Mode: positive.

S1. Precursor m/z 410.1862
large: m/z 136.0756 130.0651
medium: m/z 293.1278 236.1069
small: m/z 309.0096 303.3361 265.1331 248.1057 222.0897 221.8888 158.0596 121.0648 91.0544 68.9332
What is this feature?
C26H24N3O2+; most likely C26H23N3O2 as [M+H]+. No structure assigned. Likely class: Indoles and derivatives. RT 4.6 min.
Possible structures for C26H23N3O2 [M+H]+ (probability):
14% O=C(Cc1c[nH]c2ccccc12)NCC(c1ccc(O)cc1)c1c[nH]c2ccccc12 (in silico)
86% something else
Peak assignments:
m/z 293.1278 C18H17N2O2+ (loss of C8H7N)
m/z 265.1331 C17H17N2O+ (loss of C9H7NO)
m/z 236.1069 C16H14NO+ (loss of C10H10N2O)
m/z 136.0756 C8H10NO+
m/z 130.0651 C9H8N+

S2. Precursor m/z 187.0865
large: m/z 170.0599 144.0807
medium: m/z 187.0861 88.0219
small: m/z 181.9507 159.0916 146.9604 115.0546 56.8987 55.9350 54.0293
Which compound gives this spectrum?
C11H11N2O+; most likely C11H10N2O as [M+H]+. No structure assigned. RT 3.5 min.
Possible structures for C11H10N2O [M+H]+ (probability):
22% 3,9-dihydro-2H-pyrido[3,4-b]indol-1-ol, OC1=c2[nH]c3ccccc3c2=CCN1
3% 1,2,4,9-tetrahydropyrido[3,4-b]indol-3-one, O=C1Cc2c([nH]c3ccccc23)CN1
75% something else
Peak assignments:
m/z 187.0861 precursor
m/z 170.0599 C11H8NO+ (loss of NH3)
m/z 159.0916 C10H11N2+ (loss of CO)
m/z 144.0807 C10H10N+ (loss of HNCO)

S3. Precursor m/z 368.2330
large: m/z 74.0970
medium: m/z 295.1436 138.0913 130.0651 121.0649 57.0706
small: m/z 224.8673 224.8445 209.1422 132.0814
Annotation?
C22H30N3O2+ fits the precursor and fragments; [M+H]+ of C22H29N3O2. Structure not assigned. RT 3.6 min.
Peak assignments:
m/z 295.1436 C18H19N2O2+ (loss of C4H11N)
m/z 138.0913 C8H12NO+
m/z 130.0651 C9H8N+
m/z 121.0649 C8H9O+
m/z 74.0970 C4H12N+
m/z 57.0706 C4H9+

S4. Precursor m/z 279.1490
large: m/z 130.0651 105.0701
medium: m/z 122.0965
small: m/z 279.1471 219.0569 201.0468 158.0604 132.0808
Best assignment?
Composition C18H19N2O+; not identified further. Likely class: Indoles and derivatives. RT 4.5 min.
Peak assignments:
m/z 279.1471 precursor
m/z 132.0808 C9H10N+ (loss of C9H9NO)
m/z 130.0651 C9H8N+ (loss of C9H11NO)
m/z 122.0965 C8H12N+ (loss of C10H7NO)
m/z 105.0701 C8H9+ (loss of C10H10N2O)

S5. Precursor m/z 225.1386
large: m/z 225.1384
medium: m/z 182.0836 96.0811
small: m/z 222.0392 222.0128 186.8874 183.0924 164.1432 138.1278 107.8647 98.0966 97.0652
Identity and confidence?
C15H17N2+; most likely C15H16N2 as [M+H]+. No structure assigned. RT 3.3 min.
Possible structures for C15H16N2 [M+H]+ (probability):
34% 1-(2-methylpropyl)-9H-pyrido[3,4-b]indole, CC(C)Cc1nccc2c1[nH]c1ccccc12
23% 1-butyl-9H-pyrido[3,4-b]indole, CCCCc1nccc2c1[nH]c1ccccc12
13% Marinoquinoline B, CC(C)Cc1nc2ccccc2c2cc[nH]c12
30% something else
Peak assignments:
m/z 225.1384 precursor
m/z 183.0924 C12H11N2+ (loss of C3H6)
m/z 182.0836 C12H10N2+•
m/z 98.0966 C6H12N+ (loss of C9H5N)
m/z 96.0811 C6H10N+ (loss of C9H7N)

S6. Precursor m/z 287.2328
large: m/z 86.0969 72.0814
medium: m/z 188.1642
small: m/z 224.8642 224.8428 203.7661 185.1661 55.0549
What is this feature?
C15H31N2O3+; most likely C15H30N2O3 as [M+H]+. No structure assigned. RT 3.7 min.
Peak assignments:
m/z 188.1642 C10H22NO2+ (loss of C5H9NO)
m/z 86.0969 C5H12N+
m/z 72.0814 C4H10N+
m/z 55.0549 C4H7+

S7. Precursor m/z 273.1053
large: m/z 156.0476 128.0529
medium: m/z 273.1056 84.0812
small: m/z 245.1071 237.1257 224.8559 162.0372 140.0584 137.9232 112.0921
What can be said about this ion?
Composition C15H17N2OS+; not identified further. RT 4.4 min.
Peak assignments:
m/z 273.1056 precursor
m/z 156.0476 C7H10NOS+ (loss of C8H7N)
m/z 128.0529 C6H10NS+ (loss of C9H7NO)
m/z 84.0812 C5H10N+ (loss of C10H7NOS)

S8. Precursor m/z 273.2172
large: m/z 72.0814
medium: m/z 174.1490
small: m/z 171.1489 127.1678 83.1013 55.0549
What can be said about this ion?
C14H29N2O3+; most likely C14H28N2O3 as [M+H]+. No structure assigned. Likely class: Carboxylic acids and derivatives. RT 3.4 min.
Possible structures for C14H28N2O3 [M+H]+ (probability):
15% CCCCOC(=O)C(NC(=O)C(N)C(C)C)C(C)C (in silico)
3% CC(C)COC(=O)C(NC(=O)C(N)C(C)C)C(C)C (in silico)
82% something else
Peak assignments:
m/z 174.1490 C9H20NO2+ (loss of C5H9NO)
m/z 72.0814 C4H10N+
m/z 55.0549 C4H7+

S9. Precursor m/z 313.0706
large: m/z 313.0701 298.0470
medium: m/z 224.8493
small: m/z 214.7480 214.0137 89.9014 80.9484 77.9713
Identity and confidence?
C17H13O6+; most likely C17H12O6 as [M+H]+. No structure assigned. RT 3.9 min.
Possible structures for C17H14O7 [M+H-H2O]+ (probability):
18% malvidin, COc1cc(-c2[o+]c3cc(O)cc(O)c3cc2O)cc(OC)c1[O-]
82% something else
Peak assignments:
m/z 313.0701 precursor
m/z 298.0470 C16H10O6+•

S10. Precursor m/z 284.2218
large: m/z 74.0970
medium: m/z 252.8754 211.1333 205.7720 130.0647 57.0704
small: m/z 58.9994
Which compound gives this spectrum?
Composition C16H30NO3+; not identified further. RT 3.7 min.
Peak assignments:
m/z 211.1333 C12H19O3+ (loss of C4H11N)
m/z 130.0647 C9H8N+ (loss of C7H22O3)
m/z 74.0970 C4H12N+
m/z 57.0704 C4H9+

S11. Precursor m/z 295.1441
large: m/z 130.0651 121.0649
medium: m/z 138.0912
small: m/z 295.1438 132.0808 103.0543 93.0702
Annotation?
Composition C18H19N2O2+; not identified further. Likely class: Indoles and derivatives. RT 3.6 min.
Peak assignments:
m/z 295.1438 precursor
m/z 138.0912 C8H12NO+ (loss of C10H7NO)
m/z 130.0651 C9H8N+ (loss of C9H11NO2)
m/z 121.0649 C8H9O+ (loss of C10H10N2O)

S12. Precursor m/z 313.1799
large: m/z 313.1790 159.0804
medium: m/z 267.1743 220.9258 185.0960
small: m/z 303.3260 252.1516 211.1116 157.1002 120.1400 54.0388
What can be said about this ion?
Composition C20H25O3+; not identified further. Likely class: Prenol lipids. RT 4.4 min.
Peak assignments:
m/z 313.1790 precursor
m/z 267.1743 C19H23O+ (loss of CH2O2)
m/z 211.1116 C15H15O+ (loss of C5H10O2)
m/z 185.0960 C13H13O+ (loss of C7H12O2)
m/z 159.0804 C11H11O+ (loss of C9H14O2)

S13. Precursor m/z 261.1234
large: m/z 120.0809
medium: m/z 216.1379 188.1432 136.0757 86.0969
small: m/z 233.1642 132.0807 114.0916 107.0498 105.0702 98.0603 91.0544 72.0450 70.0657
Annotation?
Composition C14H17N2O3+; not identified further. Likely class: Carboxylic acids and derivatives. RT 3.3 min.
Peak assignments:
m/z 136.0757 C8H10NO+ (loss of C6H7NO2)
m/z 120.0809 C8H10N+ (loss of C6H7NO3)
m/z 114.0916 C6H12NO+ (loss of C8H5NO2)
m/z 105.0702 C8H9+ (loss of C6H8N2O3)
m/z 86.0969 C5H12N+ (loss of C9H5NO3)
m/z 72.0450 C3H6NO+ (loss of C11H11NO2)
m/z 70.0657 C4H8N+ (loss of C10H9NO3)

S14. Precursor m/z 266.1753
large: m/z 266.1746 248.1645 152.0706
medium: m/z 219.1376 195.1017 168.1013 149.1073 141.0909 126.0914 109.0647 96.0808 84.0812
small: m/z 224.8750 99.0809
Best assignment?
C15H24NO3+; most likely C15H23NO3 as [M+H]+. No structure assigned. RT 3.2 min.
Peak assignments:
m/z 266.1746 precursor
m/z 248.1645 C15H22NO2+ (loss of H2O)
m/z 219.1376 C14H19O2+ (loss of CH5NO)
m/z 195.1017 C11H15O3+ (loss of C4H9N)
m/z 168.1013 C9H14NO2+ (loss of C6H10O)
m/z 152.0706 C8H10NO2+ (loss of C7H14O)
m/z 141.0909 C8H13O2+ (loss of C7H11NO)
m/z 126.0914 C7H12NO+ (loss of C8H12O2)
m/z 109.0647 C7H9O+ (loss of C8H15NO2)
m/z 99.0809 C6H11O+ (loss of C9H13NO2)
m/z 96.0808 C6H10N+ (loss of C9H14O3)
m/z 84.0812 C5H10N+ (loss of C10H14O3)

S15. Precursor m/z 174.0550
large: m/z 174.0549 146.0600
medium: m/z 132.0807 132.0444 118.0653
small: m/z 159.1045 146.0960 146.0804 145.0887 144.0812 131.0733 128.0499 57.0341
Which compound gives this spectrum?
Composition C10H8NO2+; not identified further. RT 4.4 min.
Peak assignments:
m/z 174.0549 precursor
m/z 146.0600 C9H8NO+ (loss of CO)
m/z 132.0444 C8H6NO+ (loss of C2H2O)
m/z 128.0499 C9H6N+ (loss of CH2O2)
m/z 118.0653 C8H8N+ (loss of C2O2)

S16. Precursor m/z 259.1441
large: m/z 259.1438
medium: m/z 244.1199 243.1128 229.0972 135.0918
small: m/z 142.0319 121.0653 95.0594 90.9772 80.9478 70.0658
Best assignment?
Composition C15H19N2O2+; not identified further. RT 3.9 min.
Peak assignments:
m/z 259.1438 precursor
m/z 244.1199 C14H16N2O2+•
m/z 243.1128 C14H15N2O2+ (loss of CH4)
m/z 229.0972 C13H13N2O2+ (loss of C2H6)
m/z 135.0918 C8H11N2+ (loss of C7H8O2)
m/z 121.0653 C8H9O+ (loss of C7H10N2O)
m/z 70.0658 C4H8N+ (loss of C11H11NO2)

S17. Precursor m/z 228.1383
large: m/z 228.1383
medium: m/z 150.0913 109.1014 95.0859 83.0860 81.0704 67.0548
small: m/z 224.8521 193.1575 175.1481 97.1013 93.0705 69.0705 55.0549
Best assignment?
Composition C15H18NO+; not identified further. RT 4.4 min.
Peak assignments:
m/z 228.1383 precursor
m/z 150.0913 C9H12NO+ (loss of C6H6)
m/z 109.1014 C8H13+ (loss of C7H5NO)
m/z 97.1013 C7H13+ (loss of C8H5NO)
m/z 95.0859 C7H11+ (loss of C8H7NO)
m/z 93.0705 C7H9+ (loss of C8H9NO)
m/z 83.0860 C6H11+ (loss of C9H7NO)
m/z 81.0704 C6H9+ (loss of C9H9NO)
m/z 69.0705 C5H9+ (loss of C10H9NO)
m/z 67.0548 C5H7+ (loss of C10H11NO)
m/z 55.0549 C4H7+ (loss of C11H11NO)

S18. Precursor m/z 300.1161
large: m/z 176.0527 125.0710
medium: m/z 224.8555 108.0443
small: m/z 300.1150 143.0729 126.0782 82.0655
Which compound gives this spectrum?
Ion formula probably C16H18N3OS+. RT 4.1 min.
Peak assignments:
m/z 300.1150 precursor
m/z 176.0527 C10H10NS+ (loss of C6H8N2O)
m/z 125.0710 C6H9N2O+ (loss of C10H9NS)
m/z 108.0443 C6H6NO+ (loss of C10H12N2S)
m/z 82.0655 C5H8N+

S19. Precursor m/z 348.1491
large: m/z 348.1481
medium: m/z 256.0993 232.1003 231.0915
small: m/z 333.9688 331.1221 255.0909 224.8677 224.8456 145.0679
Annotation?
C24H18N3+; most likely C24H17N3 as [M+H]+. No structure assigned. Likely class: Indoles and derivatives. RT 3.9 min.
Possible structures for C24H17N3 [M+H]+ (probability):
10% 2,3-bis(1H-indol-2-yl)-1H-indole, c1ccc2[nH]c(-c3[nH]c4ccccc4c3-c3cc4ccccc4[nH]3)cc2c1
10% 2,3-bis(1H-indol-3-yl)-1H-indole, c1ccc2c(-c3[nH]c4ccccc4c3-c3c[nH]c4ccccc34)c[nH]c2c1
9% 2,6-bis(1H-indol-2-yl)-1H-indole, c1ccc2[nH]c(-c3ccc4cc(-c5cc6ccccc6[nH]5)[nH]c4c3)cc2c1
5% 2-(5,12-dihydroindolo[3,2-c]carbazol-6-yl)aniline, Nc1ccccc1-c1cc2c3ccccc3[nH]c2c2c1[nH]c1ccccc12
4% 3,5-bis(1H-indol-2-yl)-1H-indole, c1ccc2[nH]c(-c3ccc4[nH]cc(-c5cc6ccccc6[nH]5)c4c3)cc2c1
62% something else
Peak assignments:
m/z 348.1481 precursor
m/z 256.0993 C18H12N2+•
m/z 255.0909 C18H11N2+ (loss of C6H7N)
m/z 232.1003 C16H12N2+•
m/z 231.0915 C16H11N2+ (loss of C8H7N)

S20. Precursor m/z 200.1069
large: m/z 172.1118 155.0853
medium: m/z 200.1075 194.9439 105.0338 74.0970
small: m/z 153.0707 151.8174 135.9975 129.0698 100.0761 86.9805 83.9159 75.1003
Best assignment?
Composition C13H14NO+; not identified further. RT 3.4 min.
Peak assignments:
m/z 200.1075 precursor
m/z 172.1118 C12H14N+ (loss of CO)
m/z 155.0853 C12H11+ (loss of CH3NO)
m/z 153.0707 C12H9+ (loss of CH5NO)
m/z 129.0698 C10H9+ (loss of C3H5NO)
m/z 105.0338 C7H5O+ (loss of C6H9N)
m/z 100.0761 C5H10NO+ (loss of C8H4)

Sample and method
Organism: Escherichia coli
MS platform: Q Exactive HF
Study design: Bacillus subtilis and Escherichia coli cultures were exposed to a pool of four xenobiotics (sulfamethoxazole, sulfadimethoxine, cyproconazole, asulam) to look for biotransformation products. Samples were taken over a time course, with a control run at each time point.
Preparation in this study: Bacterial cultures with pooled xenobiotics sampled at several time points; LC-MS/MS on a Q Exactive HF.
Time: time point 2
Method: Q Exactive HF
Data set: 20220524 ChemProp2 Xenobiotic Metabolism Experiment 2
Accession: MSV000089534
